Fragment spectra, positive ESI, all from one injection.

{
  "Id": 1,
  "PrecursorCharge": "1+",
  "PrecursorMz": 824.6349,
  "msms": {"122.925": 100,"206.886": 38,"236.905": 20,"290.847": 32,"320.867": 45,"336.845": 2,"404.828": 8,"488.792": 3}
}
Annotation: No annotation. Observed at 1.0 min.

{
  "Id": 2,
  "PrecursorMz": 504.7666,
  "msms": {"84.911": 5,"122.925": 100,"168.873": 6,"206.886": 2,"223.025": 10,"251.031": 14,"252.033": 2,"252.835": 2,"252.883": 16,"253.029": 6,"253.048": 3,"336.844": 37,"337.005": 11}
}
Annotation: No confident match or formula. Observed at 1.0 min.

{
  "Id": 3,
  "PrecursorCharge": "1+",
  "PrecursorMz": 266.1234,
  "msms": {"70.066": 4,"81.034": [2, "C5H5O+ (C5H15NO6 lost)"],"85.029": [3, "C4H5O2+ (C6H15NO5 lost)"],"86.060": [19, "C4H8NO+ (C6H12O6 lost)"],"87.044": [23, "C4H7O2+ (C6H13NO5 lost)"],"96.044": [2, "C5H6NO+ (C5H14O6 lost)"],"97.029": [8, "C5H5O2+ (C5H15NO5 lost)"],"98.060": [27, "C5H8NO+ (C5H12O6 lost)"],"104.071": [8, "C4H10NO2+ (C6H10O5 lost)"],"104.107": 4,"109.029": [3, "C6H5O2+ (C4H15NO5 lost)"],"116.071": [12, "C5H10NO2+ (C5H10O5 lost)"],"122.072": 2,"126.055": [2, "C6H8NO2+ (C4H12O5 lost)"],"127.039": [3, "C6H7O3+ (C4H13NO4 lost)"],"128.071": [6, "C6H10NO2+ (C4H10O5 lost)"],"144.066": [2, "C6H10NO3+ (C4H10O4 lost)"],"164.071": [4, "C9H10NO2+ (CH10O5 lost)"],"181.962": 15,"182.082": [16, "C9H12NO3+ (CH8O4 lost)"],"194.081": [6, "C10H12NO3+ (H8O4 lost)"],"212.092": [5, "C10H14NO4+ (3 H2O lost)"],"230.103": [25, "C10H16NO5+ (2 H2O lost)"],"248.113": [100, "C10H18NO6+ (H2O lost)"],"266.124": [16, "C10H20NO7+ (precursor)"]}
}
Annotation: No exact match. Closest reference: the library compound, O=CC(NCC(O)C(O)CO)C(O)C(O)C(O)CO ([M+H]+ 284.1340), shifted by -18.0106 (-H2O). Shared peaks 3, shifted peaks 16. That gives C10H20NO7+. The scaffold is a hypothesis. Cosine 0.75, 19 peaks. Observed at 1.0 min.

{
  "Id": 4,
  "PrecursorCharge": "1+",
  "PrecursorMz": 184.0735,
  "msms": {"71.073": 6,"86.097": [83, "C5H12N+ (H3PO4 lost)"],"98.984": [8, "H4O4P+ (C5H11N lost)"],"104.107": [3, "C5H14NO+ choline"],"125.000": [69, "C2H6O4P+ (C3H9N lost)"],"184.074": [100, "C5H15NO4P+ (precursor)"]}
}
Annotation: C5H15NO4P, seen as [M]+. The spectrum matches Phosphocholine, C[N+](C)(C)CCOP(=O)(O)O (MSI level 2). Regioisomers cannot be ruled out by MS2. Belongs to Organic nitrogen compounds > Organonitrogen compounds. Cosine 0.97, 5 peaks. Observed at 1.1 min.

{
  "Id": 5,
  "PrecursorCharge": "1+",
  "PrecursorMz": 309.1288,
  "msms": {"81.034": [24, "C5H5O+"],"84.045": [35, "C4H6NO+"],"85.029": [11, "C4H5O2+"],"96.045": [8, "C5H6NO+"],"97.029": [59, "C5H5O2+"],"102.055": [6, "C4H8NO2+"],"114.055": [9, "C5H8NO2+ (C6H13NO6 lost)"],"126.055": [6, "C6H8NO2+ (C5H13NO6 lost)"],"130.050": [100, "C5H8NO3+ (C6H13NO5 lost)"],"134.060": [10, "C8H8NO+ (C3H13NO7 lost)"],"142.050": [9, "C6H8NO3+ (C5H13NO5 lost)"],"147.077": [8, "C5H11N2O3+ (C6H10O5 lost)"],"157.061": [10, "C6H9N2O3+ (C5H12O5 lost)"],"162.055": [17, "C9H8NO2+ (C2H13NO6 lost)"],"164.071": [8, "C9H10NO2+ (C2H11NO6 lost)"],"179.082": [6, "C9H11N2O2+ (C2H10O6 lost)"],"180.066": [9, "C9H10NO3+ (C2H11NO5 lost)"],"192.066": [15, "C10H10NO3+ (CH11NO5 lost)"],"208.061": [65, "C10H10NO4+ (CH11NO4 lost)"],"209.093": [9, "C10H13N2O3+ (CH8O5 lost)"],"225.088": [69, "C10H13N2O4+ (CH8O4 lost)"],"226.071": [6, "C10H12NO5+ (CH9NO3 lost)"],"237.087": [8, "C11H13N2O4+ (H8O4 lost)"],"238.071": [13, "C11H12NO5+ (H9NO3 lost)"],"256.082": [13, "C11H14NO6+ (2 H2O + NH3 lost)"],"273.108": [73, "C11H17N2O6+ (2 H2O lost)"],"291.119": [27, "C11H19N2O7+ (H2O lost)"],"309.129": [7, "C11H21N2O8+ (precursor)"]}
}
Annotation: C11H21N2O8+; most likely C11H20N2O8 as [M+H]+. No structure assigned. Likely class: Carboxylic acids and derivatives. Observed at 1.1 min.
Ranked candidates for C11H20N2O8 [M+H]+: NC(=O)CCC(NCC(=O)C(O)C(O)C(O)CO)C(=O)O 0.45; NC(=O)CCC(NC(C=O)C(O)C(O)C(O)CO)C(=O)O (in silico) 0.03; something else 0.52

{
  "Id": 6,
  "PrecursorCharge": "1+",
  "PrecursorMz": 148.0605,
  "msms": {"84.045": [100, "C4H6NO+ (CH2O2 + H2O lost)"],"85.029": [2, "C4H5O2+ (CH5NO2 lost)"],"102.055": [22, "C4H8NO2+ (CH2O2 lost)"],"130.050": [15, "C5H8NO3+ (H2O lost)"],"148.061": [3, "C5H10NO4+ (precursor)"]}
}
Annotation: Putatively glutamic acid (C5H9NO4, [M+H]+): NC(CCC(=O)O)C(=O)O. Compound class: Carboxylic acids and derivatives. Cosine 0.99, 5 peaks. Observed at 1.1 min.

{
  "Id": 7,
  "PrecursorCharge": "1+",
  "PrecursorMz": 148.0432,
  "msms": {"84.045": [100, "C4H6NO+ (CH4OS lost)"],"85.029": 2,"102.055": [24, "C4H8NO2+ (CH2S lost)"],"130.050": 16}
}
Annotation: Ion formula C5H10NO2S+; adduct and structure open. Likely class: Carboxylic acids and derivatives. Observed at 1.2 min.

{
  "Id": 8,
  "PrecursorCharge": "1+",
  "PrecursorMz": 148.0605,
  "msms": {"84.045": [100, "C4H6NO+ (CH2O2 + H2O lost)"],"102.055": [23, "C4H8NO2+ (CH2O2 lost)"],"130.050": [17, "C5H8NO3+ (H2O lost)"],"148.061": [4, "C5H10NO4+ (precursor)"]}
}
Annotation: glutamic acid, NC(CCC(=O)O)C(=O)O; C5H9NO4, [M+H]+. No standard was run. Likely class: Carboxylic acids and derivatives. Observed at 1.3 min.
Ranked candidates for C5H9NO4 [M+H]+: glutamic acid, NC(CCC(=O)O)C(=O)O 0.94; something else 0.06

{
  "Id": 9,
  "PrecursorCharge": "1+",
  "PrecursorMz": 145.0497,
  "msms": {"71.050": [25, "C4H7O+ (C2H2O3 lost)"],"81.034": [10, "C5H5O+ (CH2O2 + H2O lost)"],"83.013": [6, "C4H3O2+ (C2H6O2 lost)"],"85.029": [22, "C4H5O2+ (C2H4O2 lost)"],"97.029": [5, "C5H5O2+ (CH4O2 lost)"],"99.044": [100, "C5H7O2+ (CH2O2 lost)"],"101.024": [5, "C4H5O3+ (C2H4O lost)"],"127.039": [21, "C6H7O3+ (H2O lost)"],"145.050": [18, "C6H9O4+ (precursor)"]}
}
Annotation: Ion formula C6H9O4+; adduct and structure open. Observed at 1.3 min.

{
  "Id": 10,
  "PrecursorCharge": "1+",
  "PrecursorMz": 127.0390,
  "msms": {"71.013": [2, "C3H3O2+ (C3H4O lost)"],"71.050": [16, "C4H7O+ (C2O2 lost)"],"81.034": [47, "C5H5O+ (CH2O2 lost)"],"82.065": 1,"83.013": [8, "C4H3O2+ (C2H4O lost)"],"83.049": 2,"84.081": 1,"84.992": [1, "C3HO3+ (C3H6 lost)"],"85.029": [10, "C4H5O2+ (C2H2O lost)"],"97.029": 7,"99.044": [30, "C5H7O2+ (CO lost)"],"109.029": [60, "C6H5O2+ (H2O lost)"],"127.039": [100, "C6H7O3+ (precursor)"]}
}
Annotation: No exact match. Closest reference: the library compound, Cc1cc(O)c(C)o1 ([M+H]+ 113.0597), shifted by +13.9793 (+O -H2). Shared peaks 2, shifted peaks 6. Ion C6H7O3+, neutral C6H6O3. Suggests CH2 oxidized to a carbonyl. The link is tentative. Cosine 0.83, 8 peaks. May be an in-source fragment of scan 9. Observed at 1.3 min.

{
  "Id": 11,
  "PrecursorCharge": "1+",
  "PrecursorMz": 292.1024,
  "msms": {"81.034": [15, "C5H5O+"],"84.045": [90, "C4H6NO+"],"85.029": [27, "C4H5O2+"],"87.032": 16,"96.045": [16, "C5H6NO+ (C6H12O7 lost)"],"97.029": [100, "C5H5O2+ (C6H13NO6 lost)"],"102.055": [31, "C4H8NO2+ (C7H10O6 lost)"],"109.029": [13, "C6H5O2+ (C5H13NO6 lost)"],"112.039": [17, "C5H6NO2+ (C6H12O6 lost)"],"114.055": [40, "C5H8NO2+ (C6H10O6 lost)"],"126.055": [15, "C6H8NO2+ (C5H10O6 lost)"],"127.039": [29, "C6H7O3+ (C5H11NO5 lost)"],"130.050": [75, "C5H8NO3+ (C6H10O5 lost)"],"134.060": [19, "C8H8NO+ (C3H10O7 lost)"],"142.050": [26, "C6H8NO3+ (C5H10O5 lost)"],"143.058": 14,"148.061": [55, "C5H10NO4+ (C6H8O4 lost)"],"160.061": [22, "C6H10NO4+ (C5H8O4 lost)"],"162.055": [17, "C9H8NO2+ (C2H10O6 lost)"],"180.066": [21, "C9H10NO3+ (C2H8O5 lost)"],"192.066": [12, "C10H10NO3+ (CH8O5 lost)"],"208.061": [36, "C10H10NO4+ (CH8O4 lost)"],"209.064": 14,"214.071": [14, "C9H12NO5+ (C2H6O3 lost)"],"226.071": [75, "C10H12NO5+ (CH6O3 lost)"],"246.097": [27, "C10H16NO6+ (CH2O2 lost)"],"274.091": 72,"292.102": [81, "C11H18NO8+ (precursor)"]}
}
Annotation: Ion formula C11H18NO8+; adduct and structure open. Likely class: Carboxylic acids and derivatives. Observed at 1.3 min.

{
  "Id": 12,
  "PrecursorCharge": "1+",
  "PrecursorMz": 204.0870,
  "msms": {"70.066": [8, "C4H8N+ (C4H6O5 lost)"],"84.045": [58, "C4H6NO+ (C4H8O4 lost)"],"84.081": [13, "C5H10N+ (C3H4O5 lost)"],"85.029": [23, "C4H5O2+ (C4H9NO3 lost)"],"86.097": [7, "C5H12N+ (C3H2O5 lost)"],"87.100": 5,"96.045": [61, "C5H6NO+ (C3H8O4 lost)"],"97.029": [54, "C5H5O2+ (C3H9NO3 lost)"],"98.060": [13, "C5H8NO+ (C3H6O4 lost)"],"99.044": [11, "C5H7O2+ (C3H7NO3 lost)"],"110.060": [21, "C6H8NO+ (C2H6O4 lost)"],"114.055": [88, "C5H8NO2+ (C3H6O3 lost)"],"126.055": [100, "C6H8NO2+ (C2H6O3 lost)"],"127.039": [7, "C6H7O3+ (C2H7NO2 lost)"],"130.065": 20,"138.055": [64, "C7H8NO2+ (CH6O3 lost)"],"140.002": 5,"141.102": 6,"144.066": [20, "C6H10NO3+ (C2H4O2 lost)"],"145.050": [6, "C6H9O4+ (C2H5NO lost)"],"156.066": [14, "C7H10NO3+ (CH4O2 lost)"],"158.013": 10,"158.061": 28,"168.066": [32, "C8H10NO3+ (2 H2O lost)"],"176.071": 22,"186.055": 6,"186.076": [19, "C8H12NO4+ (H2O lost)"],"204.087": [93, "C8H14NO5+ (precursor)"]}
}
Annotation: Ion formula C8H14NO5+; adduct and structure open. Likely class: Organooxygen compounds. Observed at 1.3 min.
Ranked candidates: CC1=NC2C(O1)OC(CO)C(O)C2O as [M+H]+ 0.20; N-acetylglucosamine, CC(=O)NC1C(O)OC(CO)C(O)C1O as [M+H-H2O]+ 0.05; something else 0.75

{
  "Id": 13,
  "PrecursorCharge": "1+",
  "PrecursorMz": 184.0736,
  "msms": {"71.073": 5,"86.097": [76, "C5H12N+ (H3PO4 lost)"],"98.984": [9, "H4O4P+ (C5H11N lost)"],"104.107": [3, "C5H14NO+ choline"],"125.000": [66, "C2H6O4P+ (C3H9N lost)"],"184.074": [100, "C5H15NO4P+ (precursor)"]}
}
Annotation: Putatively Phosphocholine (C5H15NO4P, [M]+): C[N+](C)(C)CCOP(=O)(O)O. Belongs to Organic nitrogen compounds > Organonitrogen compounds. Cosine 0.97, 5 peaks. Observed at 1.4 min.

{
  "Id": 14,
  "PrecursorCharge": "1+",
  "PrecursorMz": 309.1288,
  "msms": {"81.034": [23, "C5H5O+"],"84.045": [47, "C4H6NO+"],"85.029": [13, "C4H5O2+"],"96.045": [12, "C5H6NO+"],"97.029": [66, "C5H5O2+"],"102.055": [11, "C4H8NO2+"],"114.055": [16, "C5H8NO2+ (C6H13NO6 lost)"],"127.039": [9, "C6H7O3+ (C5H14N2O5 lost)"],"130.050": [100, "C5H8NO3+ (C6H13NO5 lost)"],"134.060": [13, "C8H8NO+ (C3H13NO7 lost)"],"142.050": [11, "C6H8NO3+ (C5H13NO5 lost)"],"147.076": [9, "C5H11N2O3+ (C6H10O5 lost)"],"148.061": [8, "C5H10NO4+ (C6H11NO4 lost)"],"162.055": [18, "C9H8NO2+ (C2H13NO6 lost)"],"164.071": [9, "C9H10NO2+ (C2H11NO6 lost)"],"180.066": [11, "C9H10NO3+ (C2H11NO5 lost)"],"192.066": [18, "C10H10NO3+ (CH11NO5 lost)"],"208.061": [73, "C10H10NO4+ (CH11NO4 lost)"],"209.093": [9, "C10H13N2O3+ (CH8O5 lost)"],"225.088": [76, "C10H13N2O4+ (CH8O4 lost)"],"226.072": [22, "C10H12NO5+ (CH9NO3 lost)"],"238.071": [18, "C11H12NO5+ (H9NO3 lost)"],"256.082": [14, "C11H14NO6+ (2 H2O + NH3 lost)"],"273.108": [82, "C11H17N2O6+ (2 H2O lost)"],"274.092": [16, "C11H16NO7+ (H2O + NH3 lost)"],"291.119": [32, "C11H19N2O7+ (H2O lost)"],"292.103": [29, "C11H18NO8+ (NH3 lost)"],"309.130": [10, "C11H21N2O8+ (precursor)"]}
}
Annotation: C11H21N2O8+; most likely C11H20N2O8 as [M+H]+. No structure assigned. Likely class: Carboxylic acids and derivatives. Observed at 1.4 min.
Ranked candidates for C11H20N2O8 [M+H]+: NC(=O)CCC(NCC(=O)C(O)C(O)C(O)CO)C(=O)O 0.45; NC(=O)CCC(NC(C=O)C(O)C(O)C(O)CO)C(=O)O (in silico) 0.03; something else 0.52

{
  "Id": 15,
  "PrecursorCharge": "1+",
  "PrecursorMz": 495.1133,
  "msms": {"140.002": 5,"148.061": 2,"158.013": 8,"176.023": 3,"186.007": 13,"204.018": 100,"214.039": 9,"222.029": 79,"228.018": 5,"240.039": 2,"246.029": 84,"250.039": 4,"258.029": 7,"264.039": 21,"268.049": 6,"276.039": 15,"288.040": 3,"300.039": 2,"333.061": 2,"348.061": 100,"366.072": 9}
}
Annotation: Unassigned. Observed at 1.4 min.

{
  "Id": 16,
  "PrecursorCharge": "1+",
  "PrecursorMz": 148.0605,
  "msms": {"84.045": [100, "C4H6NO+ (CH2O2 + H2O lost)"],"85.029": 2,"102.055": [24, "C4H8NO2+ (CH2O2 lost)"],"130.050": [16, "C5H8NO3+ (H2O lost)"],"148.061": [3, "C5H10NO4+ (precursor)"]}
}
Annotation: glutamic acid, NC(CCC(=O)O)C(=O)O; C5H9NO4, [M+H]+. No standard was run. Likely class: Carboxylic acids and derivatives. Observed at 1.4 min.
Ranked candidates for C5H9NO4 [M+H]+: glutamic acid, NC(CCC(=O)O)C(=O)O 0.94; something else 0.06

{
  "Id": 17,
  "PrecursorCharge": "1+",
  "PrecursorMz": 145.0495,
  "msms": {"70.029": 2,"71.013": 3,"71.050": [26, "C4H7O+ (C2H2O3 lost)"],"81.034": [10, "C5H5O+ (CH2O2 + H2O lost)"],"83.013": [8, "C4H3O2+ (C2H6O2 lost)"],"85.029": [15, "C4H5O2+ (C2H4O2 lost)"],"97.029": [4, "C5H5O2+ (CH4O2 lost)"],"99.044": [100, "C5H7O2+ (CH2O2 lost)"],"101.023": [6, "C4H5O3+ (C2H4O lost)"],"127.039": [24, "C6H7O3+ (H2O lost)"],"145.050": [19, "C6H9O4+ (precursor)"]}
}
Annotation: Ion formula C6H9O4+; adduct and structure open. Observed at 1.5 min.

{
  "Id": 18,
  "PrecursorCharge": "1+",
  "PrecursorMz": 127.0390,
  "msms": {"71.013": [2, "C3H3O2+ (C3H4O lost)"],"71.050": [16, "C4H7O+ (C2O2 lost)"],"81.034": [44, "C5H5O+ (CH2O2 lost)"],"83.013": [8, "C4H3O2+ (C2H4O lost)"],"83.049": 4,"84.081": 2,"84.992": [2, "C3HO3+ (C3H6 lost)"],"85.029": [8, "C4H5O2+ (C2H2O lost)"],"85.084": 1,"97.029": 8,"99.044": [38, "C5H7O2+ (CO lost)"],"109.029": [58, "C6H5O2+ (H2O lost)"],"110.024": 2,"127.039": [100, "C6H7O3+ (precursor)"]}
}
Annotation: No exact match. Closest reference: a known compound, Cc1cc(O)c(C)o1 ([M+H]+ 113.0597), shifted by +13.9793 (+O -H2). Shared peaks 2, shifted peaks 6. Likely C6H6O3, observed as [M+H]+. Reads as CH2 oxidized to a carbonyl. The scaffold is a hypothesis. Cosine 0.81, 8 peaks. Co-elutes with scan 17, which gives this ion as a fragment: possibly formed in the source. Observed at 1.5 min.

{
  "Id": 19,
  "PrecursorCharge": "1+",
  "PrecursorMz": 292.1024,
  "msms": {"81.034": [11, "C5H5O+"],"84.045": [64, "C4H6NO+"],"85.029": [27, "C4H5O2+"],"87.032": 17,"96.044": [15, "C5H6NO+ (C6H12O7 lost)"],"97.029": [100, "C5H5O2+ (C6H13NO6 lost)"],"98.060": [11, "C5H8NO+ (C6H10O7 lost)"],"102.055": [28, "C4H8NO2+ (C7H10O6 lost)"],"112.039": [16, "C5H6NO2+ (C6H12O6 lost)"],"114.055": [43, "C5H8NO2+ (C6H10O6 lost)"],"126.055": [13, "C6H8NO2+ (C5H10O6 lost)"],"127.039": [26, "C6H7O3+ (C5H11NO5 lost)"],"130.050": [48, "C5H8NO3+ (C6H10O5 lost)"],"134.060": [26, "C8H8NO+ (C3H10O7 lost)"],"142.050": [22, "C6H8NO3+ (C5H10O5 lost)"],"143.058": 14,"148.061": [58, "C5H10NO4+ (C6H8O4 lost)"],"160.061": [26, "C6H10NO4+ (C5H8O4 lost)"],"161.069": 17,"162.055": [21, "C9H8NO2+ (C2H10O6 lost)"],"180.066": [23, "C9H10NO3+ (C2H8O5 lost)"],"192.066": [11, "C10H10NO3+ (CH8O5 lost)"],"208.061": [45, "C10H10NO4+ (CH8O4 lost)"],"226.072": [99, "C10H12NO5+ (CH6O3 lost)"],"228.087": [13, "C10H14NO5+ (CH2O2 + H2O lost)"],"246.097": [36, "C10H16NO6+ (CH2O2 lost)"],"274.092": [83, "C11H16NO7+ (H2O lost)"],"292.103": [95, "C11H18NO8+ (precursor)"]}
}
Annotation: Ion formula C11H18NO8+; adduct and structure open. Likely class: Carboxylic acids and derivatives. Observed at 1.5 min.

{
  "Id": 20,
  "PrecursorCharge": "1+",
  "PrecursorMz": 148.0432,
  "msms": {"84.045": [100, "C4H6NO+ (CH4OS lost)"],"85.029": 2,"102.055": [24, "C4H8NO2+ (CH2S lost)"],"130.050": 18}
}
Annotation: Ion formula C5H10NO2S+; adduct and structure open. Likely class: Carboxylic acids and derivatives. Observed at 1.5 min.

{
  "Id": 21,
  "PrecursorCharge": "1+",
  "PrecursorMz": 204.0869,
  "msms": {"70.066": [5, "C4H8N+ (C4H6O5 lost)"],"72.045": [6, "C3H6NO+ (C5H8O4 lost)"],"73.053": 8,"74.060": 4,"80.050": [4, "C5H6N+ (C3H8O5 lost)"],"84.045": [49, "C4H6NO+ (C4H8O4 lost)"],"85.029": [21, "C4H5O2+ (C4H9NO3 lost)"],"96.045": [58, "C5H6NO+ (C3H8O4 lost)"],"97.029": [57, "C5H5O2+ (C3H9NO3 lost)"],"98.060": [19, "C5H8NO+ (C3H6O4 lost)"],"99.044": [6, "C5H7O2+ (C3H7NO3 lost)"],"102.055": [4, "C4H8NO2+ (C4H6O3 lost)"],"110.060": [20, "C6H8NO+ (C2H6O4 lost)"],"112.076": [20, "C6H10NO+ (C2H4O4 lost)"],"114.055": [65, "C5H8NO2+ (C3H6O3 lost)"],"126.055": [100, "C6H8NO2+ (C2H6O3 lost)"],"127.039": [6, "C6H7O3+ (C2H7NO2 lost)"],"138.055": [27, "C7H8NO2+ (CH6O3 lost)"],"140.071": [46, "C7H10NO2+ (CH2O2 + H2O lost)"],"144.066": [12, "C6H10NO3+ (C2H4O2 lost)"],"145.050": [5, "C6H9O4+ (C2H5NO lost)"],"156.066": [11, "C7H10NO3+ (CH4O2 lost)"],"158.061": 13,"158.081": [29, "C7H12NO3+ (CH2O2 lost)"],"168.066": [22, "C8H10NO3+ (2 H2O lost)"],"186.055": 6,"186.076": [21, "C8H12NO4+ (H2O lost)"],"204.087": [77, "C8H14NO5+ (precursor)"]}
}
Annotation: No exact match. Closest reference: Glucosamine, NC1C(O)OC(CO)C(O)C1O ([M+H-H2O]+ 162.0761), shifted by +42.0106 (+C2H2O). 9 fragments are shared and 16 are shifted. That gives C8H14NO5+. The formula is firmer than the structure. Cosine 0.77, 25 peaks. Observed at 1.5 min.

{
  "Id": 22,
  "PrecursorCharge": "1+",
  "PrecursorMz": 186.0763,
  "msms": {"84.045": [14, "C4H6NO+ (C4H6O3 lost)"],"85.029": [68, "C4H5O2+ (C4H7NO2 lost)"],"86.060": 3,"94.065": [7, "C6H8N+ (C2H4O4 lost)"],"96.045": 3,"98.060": [5, "C5H8NO+ (C3H4O3 lost)"],"99.044": 4,"112.076": 3,"113.047": 5,"114.055": [100, "C5H8NO2+ (C3H4O2 lost)"],"126.055": [24, "C6H8NO2+ (C2H4O2 lost)"],"127.039": [4, "C6H7O3+ (C2H5NO lost)"],"138.055": [8, "C7H8NO2+ (CH4O2 lost)"],"140.071": [8, "C7H10NO2+ (CH2O2 lost)"],"144.066": [6, "C6H10NO3+ (C2H2O lost)"],"145.050": 2,"168.066": [5, "C8H10NO3+ (H2O lost)"],"186.076": [41, "C8H12NO4+ (precursor)"]}
}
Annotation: Ion formula C8H12NO4+; adduct and structure open. Observed at 1.5 min.

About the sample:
Study organism: Solanum lycopersicum
MS platform: Q Exactive
Preparation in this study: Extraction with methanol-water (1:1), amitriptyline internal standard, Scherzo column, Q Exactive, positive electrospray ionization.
Sample: method: Scherzo column, positive ESI, Q Exactive; extract: methanol-water (1:1)
Project: Tomato Endophyte Positive Mode
